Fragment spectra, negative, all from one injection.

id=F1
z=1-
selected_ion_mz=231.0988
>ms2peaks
71.014, 102 [C3H3O2-]
88.041, 112 [C3H6NO2-]
109.006, 63
115.004, 201 [C4H3O4-]
115.088, 999 [C5H11N2O-]
116.072, 166 [C5H10NO2-]
187.109, 254 [C8H15N2O3- (loss of CO2)]
207.791, 64
231.100, 187 [C9H15N2O5- precursor]
Interpretation: Ion formula C9H15N2O5-; adduct and structure open. Likely class: Carboxylic acids and derivatives. Elutes at 11.7 min. Energy setting: 77.

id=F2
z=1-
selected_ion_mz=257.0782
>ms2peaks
52.020, 22
64.009, 14
82.030, 200 [C4H4NO-]
84.046, 86 [C4H6NO-]
102.056, 38
109.041, 54 [C5H5N2O-]
109.077, 58 [C6H9N2-]
110.025, 32
112.041, 13
113.072, 79 [C5H9N2O-]
127.052, 199 [C5H7N2O2-]
128.036, 999 [C5H6NO3-]
141.067, 28
146.046, 32
151.088, 29
169.099, 196 [C8H13N2O2- (loss of C2O4)]
195.078, 104 [C9H11N2O3- (loss of CH2O3)]
213.088, 162 [C9H13N2O4- (loss of CO2)]
239.068, 350 [C10H11N2O5- (loss of H2O)]
257.077, 114 [C10H13N2O6- precursor]
Interpretation: Ion formula C10H13N2O6-; adduct and structure open. Likely class: Carboxylic acids and derivatives. Elutes at 11.7 min. Energy setting: 77.

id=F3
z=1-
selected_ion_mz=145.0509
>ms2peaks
83.051, 862 [C5H7O- (loss of CH2O3)]
101.061, 999 [C5H9O2- (loss of CO2)]
119.888, 230
145.050, 330 [C6H9O4- precursor]
Interpretation: Ion formula C6H9O4-; adduct and structure open. Elutes at 11.9 min. Energy setting: 77.

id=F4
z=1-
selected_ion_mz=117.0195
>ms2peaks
73.030, 999 [C3H5O2- (loss of CO2)]
99.009, 91 [C4H3O3- (loss of H2O)]
117.020, 424 [C4H5O4- precursor]
Interpretation: C4H5O4-; most likely C4H6O4 as [M-H]-. No structure assigned. Elutes at 12.0 min. Energy setting: 77.
Possible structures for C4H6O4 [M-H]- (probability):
- Succinic acid, O=C(O)CCC(=O)O, p=0.36
- none of these, p=0.64

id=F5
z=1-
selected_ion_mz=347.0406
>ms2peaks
65.019, 46
78.959, 999 [O3P- metaphosphate]
96.970, 276 [H2O4P- dihydrogen phosphate]
135.032, 158 [C5H3N4O- (*n1cnc2c(=O)nc[nH]c21)]
203.085, 35
347.039, 84 [C10H12N4O8P- precursor]
Interpretation: C10H13N4O8P, seen as [M-H]-; assigned to Inosine-5'-monophosphate, O=c1nc[nH]c2c1ncn2C1OC(COP(=O)(O)O)C(O)C1O. Likely class: Purine nucleotides. Elutes at 12.1 min. Energy setting: 77.
Possible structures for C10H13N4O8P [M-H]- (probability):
- Inosine-5'-monophosphate, O=c1nc[nH]c2c1ncn2C1OC(COP(=O)(O)O)C(O)C1O, p=0.91
- none of these, p=0.09

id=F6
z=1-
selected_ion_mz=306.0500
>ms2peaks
78.959, 999 [O3P- metaphosphate]
88.885, 58
96.970, 391 [H2O4P- dihydrogen phosphate]
99.057, 108 [C4H7N2O-]
110.037, 119
128.036, 75 [C5H6NO3-]
143.046, 124 [C5H7N2O3-]
195.007, 138 [C5H8O6P- (*C1CC(O)C(COP(=O)(O)O)O1)]
279.252, 71
Interpretation: C9H14N3O7P, seen as [M-H]-; assigned to 2'-deoxycytidine 5'-monophosphate, Nc1ccn(C2CC(O)C(COP(=O)(O)O)O2)c(=O)n1. Likely class: Pyrimidine nucleotides. Elutes at 12.2 min. Energy setting: 77.
Possible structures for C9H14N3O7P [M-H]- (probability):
- 2'-deoxycytidine 5'-monophosphate, Nc1ccn(C2CC(O)C(COP(=O)(O)O)O2)c(=O)n1, p=0.92
- none of these, p=0.08

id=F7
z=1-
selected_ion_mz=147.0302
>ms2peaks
45.993, 15
57.035, 300 [C3H5O- (loss of C2H2O4)]
61.988, 374
85.030, 334 [C4H5O2- (loss of CH2O3)]
101.025, 217 [C4H5O3- (loss of CH2O2)]
103.040, 270 [C4H7O3- (loss of CO2)]
129.020, 999 [C5H5O4- (loss of H2O)]
147.030, 283 [C5H7O5- precursor]
Interpretation: 2-Hydroxyglutaric acid, C5H8O5, [M-H]-, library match (level 2). SMILES O=C(O)CCC(O)C(=O)O No standard was run, so an isomer is possible. (Organic acids and derivatives / Hydroxy acids and derivatives). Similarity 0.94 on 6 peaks. Elutes at 12.4 min. Energy setting: 77.

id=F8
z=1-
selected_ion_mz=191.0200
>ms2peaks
57.035, 90 [C3H5O-]
59.014, 41 [C2H3O2- acetate or sugar cross-ring ion]
73.982, 34
80.875, 34
85.030, 266 [C4H5O2-]
87.009, 450 [C3H3O3-]
111.009, 999 [C5H3O3- (loss of CH4O4)]
129.020, 53 [C5H5O4- (loss of CH2O3)]
191.020, 118 [C6H7O7- precursor]
Interpretation: Neutral formula C6H8O7 ([M-H]-); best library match Citric acid, SMILES O=C(O)CC(O)(CC(=O)O)C(=O)O. Class: Organic acids and derivatives / Carboxylic acids and derivatives. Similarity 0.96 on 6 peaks. Elutes at 12.5 min. Energy setting: 77.

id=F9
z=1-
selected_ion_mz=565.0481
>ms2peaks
62.964, 22
78.959, 999 [O3P-]
96.970, 208 [H2O4P-]
111.020, 47 [C4H3N2O2-]
138.981, 20 [C2H4O5P-]
150.980, 25 [C3H4O5P-]
158.926, 98
192.992, 13 [C5H6O6P-]
211.002, 54 [C5H8O7P-]
241.012, 97 [C6H10O8P-]
272.957, 65 [C5H7O9P2-]
280.023, 30 [C8H11NO8P-]
305.018, 19 [C9H10N2O8P-]
320.978, 45 [C6H11O11P2-]
323.029, 483 [C9H12N2O9P-]
384.985, 86 [C9H11N2O11P2-]
402.997, 18
565.050, 18 [C15H23N2O17P2- precursor]
Interpretation: [M-H]- of Uridine diphosphate glucose (C15H24N2O17P2); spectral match. O=c1ccn(C2OC(COP(=O)(O)OP(=O)(O)OC3OC(CO)C(O)C(O)C3O)C(O)C2O)c(=O)[nH]1 Regioisomers cannot be ruled out by MS2. Class: Nucleosides, nucleotides, and analogues > Pyrimidine nucleotides. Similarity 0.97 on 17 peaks. Elutes at 12.7 min. Energy setting: 77.

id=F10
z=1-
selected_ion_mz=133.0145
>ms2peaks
41.003, 50 [C2HO- (loss of C2H4O4)]
43.019, 134 [C2H3O- (loss of C2H2O4)]
62.898, 45
71.014, 637 [C3H3O2- (loss of CH2O3)]
72.993, 111 [C2HO3- (loss of C2H4O2)]
89.025, 79 [C3H5O3- (loss of CO2)]
92.926, 42
115.004, 999 [C4H3O4- (loss of H2O)]
126.072, 42
133.015, 350 [C4H5O5- precursor]
Interpretation: C4H6O5, seen as [M-H]-. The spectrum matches Malic acid, O=C(O)CC(O)C(=O)O (MSI level 2). Isomers are not excluded. (Organic acids and derivatives > Hydroxy acids and derivatives). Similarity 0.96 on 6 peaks. Elutes at 12.7 min. Energy setting: 77.

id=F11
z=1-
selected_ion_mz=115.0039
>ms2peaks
43.062, 74
71.014, 999 [C3H3O2- (loss of CO2)]
75.009, 76
115.005, 85 [C4H3O4- precursor]
Interpretation: Ion formula C4H3O4-; adduct and structure open. Possibly formed in the source. Elutes at 13.0 min. Energy setting: 77.

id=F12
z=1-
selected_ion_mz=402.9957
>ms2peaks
68.074, 17
78.959, 999 [O3P- metaphosphate]
96.970, 31 [H2O4P- dihydrogen phosphate]
111.020, 125 [C4H3N2O2- (*n1ccc(=O)[nH]c1=O)]
158.926, 353
161.950, 17
206.795, 17
272.958, 57
305.023, 23
323.032, 20
384.990, 37
402.996, 39 [C9H13N2O12P2- precursor]
Interpretation: Uridine 5'-diphosphate, C9H14N2O12P2, [M-H]-, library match (level 2). SMILES O=c1ccn(C2OC(COP(=O)(O)OP(=O)(O)O)C(O)C2O)c(=O)[nH]1. Compound class: Nucleosides, nucleotides, and analogues / Pyrimidine nucleotides. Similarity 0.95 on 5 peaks. Elutes at 13.2 min. Energy setting: 77.

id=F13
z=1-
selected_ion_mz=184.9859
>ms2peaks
43.050, 34
48.029, 30
55.967, 37
78.959, 999 [O3P-]
87.977, 36
96.970, 334 [H2O4P- (loss of C3H4O3)]
184.988, 47 [C3H6O7P- precursor]
Interpretation: C3H6O7P-; most likely C3H7O7P as [M-H]-. No structure assigned. Elutes at 13.7 min. Energy setting: 77.
Possible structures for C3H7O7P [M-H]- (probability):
- 3-phosphoglyceric acid, O=C(O)C(O)COP(=O)(O)O, p=0.08
- 2-phosphoglyceric acid, O=C(O)C(CO)OP(=O)(O)O, p=0.08
- (1,2-dihydroxy-3-oxopropyl) dihydrogen phosphate, O=CC(O)C(O)OP(=O)(O)O, p=0.03
- none of these, p=0.81

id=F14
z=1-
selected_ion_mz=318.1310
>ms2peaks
72.009, 17
74.025, 24
84.046, 14
109.041, 17
111.046, 35
126.056, 23
127.051, 57 [C5H7N2O2-]
127.088, 41 [C6H11N2O-]
128.036, 623 [C5H6NO3-]
128.072, 252 [C6H10NO2-]
145.099, 76 [C6H13N2O2-]
171.077, 106 [C7H11N2O3-]
172.063, 23
189.088, 999 [C7H13N2O4-]
212.141, 41 [C10H18N3O2-]
238.121, 48 [C11H16N3O3- (loss of CH4O4)]
239.104, 22
256.130, 56
282.110, 82 [C12H16N3O5- (loss of 2 H2O)]
300.121, 200 [C12H18N3O6- (loss of H2O)]
318.130, 59 [C12H20N3O7- precursor]
Interpretation: Ion formula C12H20N3O7-; adduct and structure open. Likely class: Carboxylic acids and derivatives. Elutes at 13.9 min. Energy setting: 77.

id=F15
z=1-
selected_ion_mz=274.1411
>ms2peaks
118.845, 155
120.952, 177
128.036, 421 [C5H6NO3-]
145.098, 999 [C6H13N2O2-]
169.166, 202
175.859, 174
186.162, 316 [C9H20N3O- (loss of C2O4)]
230.152, 325 [C10H20N3O3- (loss of CO2)]
274.142, 266 [C11H20N3O5- precursor]
Interpretation: C11H20N3O5-; most likely C11H21N3O5 as [M-H]-. No structure assigned. Likely class: Carboxylic acids and derivatives. Elutes at 13.9 min. Energy setting: 77.
Possible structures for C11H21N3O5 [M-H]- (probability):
- lysylglutamic acid, NCCCCC(N)C(=O)NC(CCC(=O)O)C(=O)O, p=0.22
- gamma-Glutamyllysine, NCCCCC(NC(=O)CCC(N)C(=O)O)C(=O)O, p=0.10
- H-Glu-Lys-OH, NCCCCC(NC(=O)C(N)CCC(=O)O)C(=O)O, p=0.03
- none of these, p=0.65

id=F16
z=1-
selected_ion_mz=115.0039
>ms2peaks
40.064, 165
56.903, 225
71.014, 999 [C3H3O2- (loss of CO2)]
Interpretation: C4H3O4-; most likely C4H4O4 as [M-H]-. No structure assigned. Elutes at 14.0 min. Energy setting: 77.
Possible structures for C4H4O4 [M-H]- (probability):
- Fumaric acid, O=C(O)C=CC(=O)O, p=0.45
- 2-oxooxetane-3-carboxylic acid, O=C(O)C1COC1=O, p=0.11
- 2-methyl-3-oxooxirane-2-carboxylic acid, CC1(C(=O)O)OC1=O, p=0.06
- none of these, p=0.38

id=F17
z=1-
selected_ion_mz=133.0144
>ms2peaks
41.003, 26 [C2HO- (loss of C2H4O4)]
43.019, 70 [C2H3O- (loss of C2H2O4)]
59.014, 18 [C2H3O2- acetate or sugar cross-ring ion]
71.014, 506 [C3H3O2- (loss of CH2O3)]
72.993, 101 [C2HO3- (loss of C2H4O2)]
87.009, 14 [C3H3O3- (loss of CH2O2)]
89.025, 62 [C3H5O3- (loss of CO2)]
115.004, 999 [C4H3O4- (loss of H2O)]
115.038, 10
133.015, 486 [C4H5O5- precursor]
Interpretation: Malic acid, C4H6O5, [M-H]-, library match (level 2). SMILES O=C(O)CC(O)C(=O)O. Belongs to Organic acids and derivatives > Hydroxy acids and derivatives. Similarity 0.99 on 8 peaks. Elutes at 14.0 min. Energy setting: 77.

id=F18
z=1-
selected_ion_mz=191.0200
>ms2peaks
46.986, 55
57.035, 131 [C3H5O-]
85.030, 372 [C4H5O2-]
87.009, 775 [C3H3O3-]
111.009, 999 [C5H3O3- (loss of CH4O4)]
129.020, 85 [C5H5O4- (loss of CH2O3)]
Interpretation: [M-H]- of Citric acid (C6H8O7); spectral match. O=C(O)CC(O)(CC(=O)O)C(=O)O. Class: Carboxylic acids and derivatives. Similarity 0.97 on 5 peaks. Elutes at 14.0 min. Energy setting: 77.

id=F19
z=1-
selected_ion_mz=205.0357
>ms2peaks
87.009, 354 [C3H3O3-]
90.029, 289
99.046, 437 [C5H7O2-]
125.025, 999 [C6H5O3- (loss of CH4O4)]
Interpretation: C7H9O7-; most likely C7H10O7 as [M-H]-. No structure assigned. Likely class: Carboxylic acids and derivatives. Elutes at 14.0 min. Energy setting: 77.
Possible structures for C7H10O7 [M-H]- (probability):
- 2-methylisocitrate, CC(O)(C(=O)O)C(CC(=O)O)C(=O)O, p=0.11
- Homocitric acid, O=C(O)CCC(O)(CC(=O)O)C(=O)O, p=0.11
- 3-(carboxymethyl)-3-hydroxypentanedioic acid, O=C(O)CC(O)(CC(=O)O)CC(=O)O, p=0.07
- 2-methylcitrate, CC(C(=O)O)C(O)(CC(=O)O)C(=O)O, p=0.05
- none of these, p=0.66

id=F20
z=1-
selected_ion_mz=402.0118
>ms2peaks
73.995, 12
78.959, 999 [O3P- metaphosphate]
96.970, 12 [H2O4P- dihydrogen phosphate]
110.036, 72 [C4H4N3O- (*n1ccc(=N)nc1O)]
158.926, 244
219.242, 12
272.959, 30
304.036, 30
384.002, 69
402.011, 49 [C9H14N3O11P2- precursor]
Interpretation: Cytidine 5'-diphosphate, C9H15N3O11P2, [M-H]-, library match (level 2). SMILES N=c1ccn(C2OC(COP(=O)(O)OP(=O)(O)O)C(O)C2O)c(O)n1. Class: Nucleosides, nucleotides, and analogues > Pyrimidine nucleotides. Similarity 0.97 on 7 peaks. Elutes at 14.1 min. Energy setting: 77.

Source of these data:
Species: Escherichia coli
Instrument: Thermo Orbitrap Exploris 240
This injection: dose: 4x MIC; time: 4 h; material: bacterial cell pellet; strain: clinical isolate
Data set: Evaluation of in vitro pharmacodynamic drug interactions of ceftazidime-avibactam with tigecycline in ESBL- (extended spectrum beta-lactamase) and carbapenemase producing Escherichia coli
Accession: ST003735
